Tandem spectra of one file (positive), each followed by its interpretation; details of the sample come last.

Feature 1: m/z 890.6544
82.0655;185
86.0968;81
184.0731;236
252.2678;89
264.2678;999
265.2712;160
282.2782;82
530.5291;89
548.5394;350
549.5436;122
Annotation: C48H92NO13+; most likely C48H91NO13 as [M+H]+. No structure assigned. Likely class: Sphingolipids. Confidence 0.99. Retention 229 s.

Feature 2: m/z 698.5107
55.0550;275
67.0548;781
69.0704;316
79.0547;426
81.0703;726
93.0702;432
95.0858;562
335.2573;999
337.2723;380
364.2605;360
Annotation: The ion is C39H73NO7P+. Another ion of the same compound would help confirm this. Confidence 0.94. Retention 229 s.

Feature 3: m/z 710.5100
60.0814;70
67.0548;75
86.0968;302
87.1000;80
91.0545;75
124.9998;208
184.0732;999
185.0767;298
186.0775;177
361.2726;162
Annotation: Fragments: 184.0732 C5H15NO4P+, 124.9998 C2H6O4P+, 86.0968 C5H12N+. [M+H]+ of PC O-32:5, C40H72NO7P (rule-based lipid annotation). Retention 230 s.

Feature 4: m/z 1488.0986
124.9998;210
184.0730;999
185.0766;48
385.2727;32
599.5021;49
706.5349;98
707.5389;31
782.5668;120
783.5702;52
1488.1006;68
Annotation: Ion formula probably C82H157N2O16P2+. Retention 231 s.

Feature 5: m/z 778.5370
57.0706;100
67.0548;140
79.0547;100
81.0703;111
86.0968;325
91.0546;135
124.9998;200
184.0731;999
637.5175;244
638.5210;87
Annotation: Ion formula probably C44H77NO8P+. Confidence 0.52. Retention 232 s.

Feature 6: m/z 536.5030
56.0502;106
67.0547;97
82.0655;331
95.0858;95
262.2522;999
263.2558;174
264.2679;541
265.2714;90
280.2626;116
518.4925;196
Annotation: Lipid: Cer 34:2;O2 (C34H65NO3, [M+H]+). Sum composition; the individual chains are not resolved. Retention 236 s.

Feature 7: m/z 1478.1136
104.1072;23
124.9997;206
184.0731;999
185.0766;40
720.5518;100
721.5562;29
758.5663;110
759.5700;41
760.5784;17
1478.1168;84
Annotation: Unassigned. Retention 240 s.

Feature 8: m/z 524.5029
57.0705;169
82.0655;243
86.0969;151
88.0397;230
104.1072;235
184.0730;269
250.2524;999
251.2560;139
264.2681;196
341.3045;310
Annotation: Fragment formulas: 341.3045 C21H41O3+, 250.2524 C17H32N+, 82.0655 C5H8N+. C33H66NO3+; most likely C33H65NO3 as [M+H]+. No structure assigned. Confidence 0.99. Retention 241 s.

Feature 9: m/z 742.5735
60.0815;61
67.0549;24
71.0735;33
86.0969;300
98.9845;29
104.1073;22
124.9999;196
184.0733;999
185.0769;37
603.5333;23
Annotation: Fragment formulas: 184.0733 C5H15NO4P+, 124.9999 C2H6O4P+, 86.0969 C5H12N+. ether phosphatidylcholine; PC O-34:3; C42H80NO7P; [M+H]+. Retention 244 s.

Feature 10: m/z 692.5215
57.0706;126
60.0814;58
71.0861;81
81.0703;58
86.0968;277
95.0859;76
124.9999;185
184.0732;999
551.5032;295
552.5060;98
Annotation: Fragments: 551.5032 C35H67O4+, 184.0732 C5H15NO4P+. The ion is C37H75NO8P+. Likely class: Glycerophospholipids. Confidence 1.00. Retention 245 s.

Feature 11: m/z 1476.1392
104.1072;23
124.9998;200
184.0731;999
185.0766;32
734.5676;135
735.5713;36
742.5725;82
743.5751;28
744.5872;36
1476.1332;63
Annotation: No annotation. Retention 245 s.

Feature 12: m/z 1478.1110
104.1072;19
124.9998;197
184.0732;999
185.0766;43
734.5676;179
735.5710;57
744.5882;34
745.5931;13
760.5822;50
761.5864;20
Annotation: No annotation. Retention 251 s.

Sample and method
Species: Mus musculus
Instrument: Q Exactive Plus
Treatment: infected, carnitine
Material: oesophagus
Health: acute Chagas disease
Time: 17 days after infection
Method: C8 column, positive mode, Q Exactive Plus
Strain: C3H/HeJ
Dataset: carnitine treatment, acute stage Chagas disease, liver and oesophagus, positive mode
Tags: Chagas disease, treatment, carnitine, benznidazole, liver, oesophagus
